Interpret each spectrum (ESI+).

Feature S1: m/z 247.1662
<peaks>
(110.0714, 4)
(112.0871, 3)
(124.0869, 100) "C6H10N3+"
(136.0865, 4)
(137.0821, 13) "C6H9N4+"
(148.0865, 6) "C8H10N3+ (loss of C4H9N3)"
(161.0820, 24) "C8H9N4+ (loss of C4H10N2)"
(163.0979, 4)
(165.0769, 4)
(165.1131, 5) "C8H13N4+ (loss of C4H6N2)"
(179.0925, 22)
(189.1133, 5) "C10H13N4+ (loss of C2H6N2)"
(202.1089, 4) "C10H12N5+ (loss of C2H7N)"
(205.1197, 6) "C9H13N6+ (loss of C3H6)"
(206.1393, 4)
(207.0871, 3)
(220.1190, 6)
(247.1669, 15) "C12H19N6+ (precursor)"
</peaks>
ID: The ion is C12H19N6+. This ion alone may not settle the call. Observed at 10.5 min.

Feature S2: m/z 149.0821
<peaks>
(66.0344, 2)
(67.0297, 100) "C3H3N2+ (loss of C4H6N2)"
(68.0330, 3)
(68.0500, 8) "C4H6N+ (loss of C3H3N3)"
(81.0452, 4)
(107.0606, 14) "C6H7N2+ (loss of CH2N2)"
(108.0559, 7) "C5H6N3+ (loss of C2H3N)"
(108.0685, 45) "C6H8N2+•"
(109.0398, 2)
(109.0771, 6) "C6H9N2+ (loss of CN2)"
(110.0840, 8)
(121.0284, 3)
(122.0714, 16) "C6H8N3+ (loss of HCN)"
(140.0819, 4)
(149.0820, 51) "C7H9N4+ (precursor)"
</peaks>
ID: The ion is C7H9N4+. Observed at 10.5 min.

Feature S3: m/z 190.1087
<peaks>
(66.0344, 8) "C4H4N+"
(67.0297, 34) "C3H3N2+"
(80.0500, 19) "C5H6N+"
(81.0452, 8) "C4H5N2+"
(107.0606, 44) "C6H7N2+ (loss of C3H5N3)"
(108.0561, 18) "C5H6N3+ (loss of C4H6N2)"
(109.0398, 5)
(110.0715, 8) "C5H8N3+ (loss of C4H4N2)"
(111.0794, 6)
(122.0714, 13) "C6H8N3+ (loss of C3H4N2)"
(124.0874, 5) "C6H10N3+ (loss of C3H2N2)"
(147.0661, 8) "C7H7N4+ (loss of C2H5N)"
(148.0866, 57) "C8H10N3+ (loss of CH2N2)"
(149.0819, 100) "C7H9N4+ (loss of C2H3N)"
(150.0901, 17) "C7H10N4+•"
(163.0976, 14) "C8H11N4+ (loss of HCN)"
(173.0819, 13) "C9H9N4+ (loss of NH3)"
(190.1086, 71) "C9H12N5+ (precursor)"
</peaks>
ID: The ion is C9H12N5+. Observed at 10.5 min.

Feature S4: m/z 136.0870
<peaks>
(54.0346, 8) "C3H4N+ (loss of C4H6N2)"
(55.0424, 4)
(68.0501, 12) "C4H6N+ (loss of C3H4N2)"
(69.0453, 3) "C3H5N2+ (loss of C4H5N)"
(81.0452, 3) "C4H5N2+ (loss of C3H5N)"
(91.0546, 7)
(93.0451, 13) "C5H5N2+ (loss of C2H5N)"
(94.0531, 7) "C5H6N2+•"
(95.0608, 31) "C5H7N2+ (loss of C2H3N)"
(96.0559, 7) "C4H6N3+ (loss of C3H4)"
(96.0686, 17)
(97.0639, 3)
(108.0560, 5) "C5H6N3+ (loss of C2H4)"
(109.0763, 28) "C6H9N2+ (loss of HCN)"
(110.0716, 8) "C5H8N3+ (loss of C2H2)"
(119.0605, 5) "C7H7N2+ (loss of NH3)"
(134.0713, 10)
(136.0868, 100) "C7H10N3+ (precursor)"
</peaks>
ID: The ion is C7H10N3+. Observed at 10.5 min.

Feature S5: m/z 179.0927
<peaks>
(56.0138, 25) "C2H2NO+"
(68.0500, 3)
(95.0607, 16) "C5H7N2+ (loss of C3H4N2O)"
(96.0560, 4)
(97.0400, 24) "C4H5N2O+ (loss of C4H6N2)"
(97.0763, 2)
(110.0715, 5) "C5H8N3+ (loss of C3H3NO)"
(120.0557, 4) "C6H6N3+ (loss of C2H5NO)"
(122.0714, 2)
(136.0868, 5) "C7H10N3+ (loss of HNCO)"
(137.0821, 100) "C6H9N4+ (loss of C2H2O)"
(138.0665, 4)
(138.0860, 3)
(138.1022, 3)
(161.0820, 4)
(162.1021, 2)
(179.0926, 36) "C8H11N4O+ (precursor)"
</peaks>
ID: Best ion formula, uncertain: C8H11N4O+. Observed at 10.5 min.

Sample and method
Mass spectrometer: Q Exactive
This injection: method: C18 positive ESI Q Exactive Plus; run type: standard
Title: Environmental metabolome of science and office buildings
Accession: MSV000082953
